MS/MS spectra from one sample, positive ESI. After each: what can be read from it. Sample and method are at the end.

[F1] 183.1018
57.034:8[C3H5O+] 67.055:8[C5H7+] 81.070:6[C6H9+] 91.055:5[C7H7+ loss of C3H8O3] 93.070:14[C7H9+ loss of C3H6O3] 95.049:12[C6H7O+ loss of C4H8O2] 95.086:16[C7H11+ loss of C3H4O3] 105.070:72[C8H9+ loss of C2H6O3] 109.065:37[C7H9O+ loss of C3H6O2] 109.101:14[C8H13+ loss of C2H2O3] 113.964:4 119.086:32[C9H11+ loss of CH2O2 + H2O] 121.065:8[C8H9O+ loss of C2H6O2] 123.044:11[C7H7O2+ loss of C3H8O] 123.081:29[C8H11O+ loss of C2H4O2] 136.076:3 137.060:10[C8H9O2+ loss of C2H6O] 137.096:81[C9H13O+ loss of CH2O2] 147.080:31[C10H11O+ loss of 2 H2O] 155.070:5[C8H11O3+ loss of C2H4] 165.091:38[C10H13O2+ loss of H2O] 183.102:100[C10H15O3+ (precursor)]
What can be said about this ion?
C10H15O3+; most likely C10H14O3 as [M+H]+. No structure assigned. RT = 2.6 min

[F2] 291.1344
70.066:32[C4H8N+] 105.070:100[C8H9+] 106.074:9 113.071:33[C5H9N2O+] 114.055:17[C5H8NO2+] 115.086:8[C5H11N2O+] 121.831:4 132.081:7[C9H10N+] 159.077:48[C6H11N2O3+]
Which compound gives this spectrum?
Ion formula probably C15H19N2O4+. RT = 2.7 min

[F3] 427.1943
199.021:13[C6H8NaO6+] 217.031:5[C6H10NaO7+] 251.124:5 251.162:100[C13H24NaO3+] 252.166:9 344.805:4 427.194:32[C19H32NaO9+ (precursor)]
Annotation?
C19H32NaO9+; most likely C19H32O9 as [M+Na]+. No structure assigned. RT = 2.7 min

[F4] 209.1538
55.055:7[C4H7+] 71.049:9[C4H7O+] 83.049:8[C5H7O+] 85.065:7[C5H9O+] 93.070:9[C7H9+] 95.049:100[C6H7O+] 95.086:7[C7H11+] 99.044:46[C5H7O2+] 99.080:7[C6H11O+] 107.085:18[C8H11+] 121.101:19[C9H13+ loss of C4H8O2] 131.086:8[C10H11+ loss of C3H10O2] 133.101:18[C10H13+ loss of C3H8O2] 135.081:8[C9H11O+ loss of C4H10O] 145.102:9[C11H13+ loss of C2H8O2] 149.097:9[C10H13O+ loss of C3H8O] 151.112:11[C10H15O+ loss of C3H6O] 153.091:54[C9H13O2+ loss of C4H8] 167.143:9[C11H19O+ loss of C2H2O] 173.133:9[C13H17+ loss of 2 H2O] 191.143:16[C13H19O+ loss of H2O] 209.153:52[C13H21O2+ (precursor)]
Annotation?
Composition C13H21O2+; not identified further. RT = 2.7 min

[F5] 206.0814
107.086:4 118.065:76[C8H8N+ loss of C3H4O3] 119.069:5 119.086:4 130.065:54[C9H8N+ indolylmethyl (quinolinium)] 132.081:16[C9H10N+ loss of C2H2O3] 142.066:5[C10H8N+ loss of CH2O2 + H2O] 144.081:14[C10H10N+ loss of CH2O3] 146.060:47[C9H8NO+ loss of C2H4O2] 147.081:6 147.116:6 151.076:4 160.076:77[C10H10NO+ loss of CH2O2] 161.079:6 161.096:4 161.133:10 170.060:38[C11H8NO+ loss of 2 H2O] 179.107:6 188.071:100[C11H10NO2+ loss of H2O] 189.074:5 189.128:5 206.081:80[C11H12NO3+ (precursor)]
Annotation?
Putatively Indolelactic acid (C11H11NO3, [M+H]+): O=C(O)C(O)Cc1c[nH]c2ccccc12. Compound class: Indoles and derivatives. RT = 2.7 min

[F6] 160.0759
105.070:13[C8H9+ loss of C2HNO] 118.065:100[C8H8N+ loss of C2H2O] 119.069:6 119.086:14 131.073:6 132.081:36[C9H10N+ loss of CO] 133.101:8 160.076:26[C10H10NO+ (precursor)]
What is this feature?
Composition C10H10NO+; not identified further. Likely class: Indoles and derivatives. Possibly formed in the source. Co-elutes with F5, which gives this ion as a fragment: possibly formed in the source. RT = 2.8 min

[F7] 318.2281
72.942:5 81.070:6[C6H9+] 86.097:5[C5H12N+] 100.076:18[C5H10NO+] 101.060:17[C5H9O2+] 107.069:4[C4H11O3+] 126.091:11[C7H12NO+] 144.102:6[C7H14NO2+] 212.943:5 264.196:6[C16H26NO2+ loss of 3 H2O] 300.218:29[C16H30NO4+ loss of H2O] 318.228:100[C16H32NO5+ (precursor)]
Annotation?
C16H32NO5+; most likely C16H31NO5 as [M+H]+. No structure assigned. RT = 2.9 min

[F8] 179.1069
56.965:19 81.070:12[C6H9+ loss of C5H6O2] 91.054:14[C7H7+ loss of C4H8O2] 93.070:21[C7H9+ loss of C4H6O2] 105.070:26[C8H9+ loss of C3H6O2] 107.086:37[C8H11+ loss of C3H4O2] 109.065:7[C7H9O+ loss of C4H6O] 109.101:7[C8H13+ loss of C3H2O2] 119.049:12[C8H7O+ loss of C3H8O] 119.085:27[C9H11+ loss of C2H4O2] 121.029:11[C7H5O2+ loss of C4H10] 121.065:10[C8H9O+ loss of C3H6O] 121.101:15[C9H13+ loss of C2H2O2] 133.064:9[C9H9O+ loss of C2H6O] 133.101:76[C10H13+ loss of CH2O2] 135.117:8[C10H15+ loss of CO2] 137.096:16[C9H13O+ loss of C2H2O] 143.086:8[C11H11+ loss of 2 H2O] 151.112:13[C10H15O+ loss of CO] 161.096:51[C11H13O+ loss of H2O] 161.133:17 179.107:100[C11H15O2+ (precursor)]
What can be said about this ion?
Composition C11H15O2+; not identified further. RT = 2.9 min

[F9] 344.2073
60.081:30[C3H10N+] 85.029:77[C4H5O2+] 95.086:100[C7H11+] 109.101:7[C8H13+] 119.085:8[C9H11+] 137.096:20[C9H13O+] 155.107:6[C9H15O2+] 165.091:15[C10H13O2+] 239.128:57[C13H19O4+] 267.124:9 285.133:13[C14H21O6+ loss of C3H9N] 308.224:6 344.207:98[C17H30NO6+ (precursor)]
Identity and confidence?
[M+H]+ of CAR 10:2;O2, C17H29NO6 (rule-based lipid annotation). RT = 3.0 min

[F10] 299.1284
107.049:100[C7H7O+] 133.065:29[C9H9O+] 142.116:4 145.065:5[C10H9O+] 149.061:5 175.075:5[C11H11O2+] 193.087:11[C11H13O3+] 253.087:13[C16H13O3+ loss of C2H6O] 281.083:5
Identity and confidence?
C18H19O4+; most likely C18H18O4 as [M+H]+. No structure assigned. Likely class: Furanoid lignans. RT = 3.0 min.
Chance of each structure for C18H18O4 [M+H]+: Enterolactone, O=C1OCC(Cc2cccc(O)c2)C1Cc1cccc(O)c1: 30% | 3,4-bis[(4-hydroxyphenyl)methyl]oxolan-2-one, O=C1OCC(Cc2ccc(O)cc2)C1Cc1ccc(O)cc1: 10% | 4,5-bis[(3-hydroxyphenyl)methyl]oxolan-3-one, O=C1COC(Cc2cccc(O)c2)C1Cc1cccc(O)c1: 4% | not listed: 56%

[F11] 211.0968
119.086:100[C9H11+ loss of C2H4O4] 120.089:5 121.101:19[C9H13+ loss of C2H2O4] 133.101:5[C10H13+ loss of CH2O4] 147.081:8[C10H11O+ loss of CH2O2 + H2O] 165.091:51[C10H13O2+ loss of CH2O2] 175.148:5 193.086:15[C11H13O3+ loss of H2O] 211.097:20[C11H15O4+ (precursor)]
Identity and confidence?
C11H15O4+; most likely C11H14O4 as [M+H]+. No structure assigned. RT = 3.1 min

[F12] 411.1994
107.086:4[C8H11+] 121.101:12[C9H13+] 163.000:4[C6H4NaO4+] 177.164:6[C13H21+] 181.010:4 199.021:14[C6H8NaO6+] 235.167:100[C13H24NaO2+] 236.170:8 411.194:21
Which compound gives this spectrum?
C19H32NaO8+; most likely C19H32O8 as [M+Na]+. No structure assigned. RT = 3.1 min

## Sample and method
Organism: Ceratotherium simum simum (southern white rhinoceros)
Acquired on: Q Exactive
Preparation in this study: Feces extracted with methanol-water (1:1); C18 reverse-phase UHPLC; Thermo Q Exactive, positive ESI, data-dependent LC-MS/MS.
Sex: female
Health: healthy
Extract: methanol-water (1:1)
Latitude and longitude as deposited: 32.88 N, 117.23 W
Material: feces
Setting: zoo
Method: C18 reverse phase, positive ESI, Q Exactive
Title: SD Zoo - Rhino fecal samples 2019
Tags: Rhino, fecal
MassIVE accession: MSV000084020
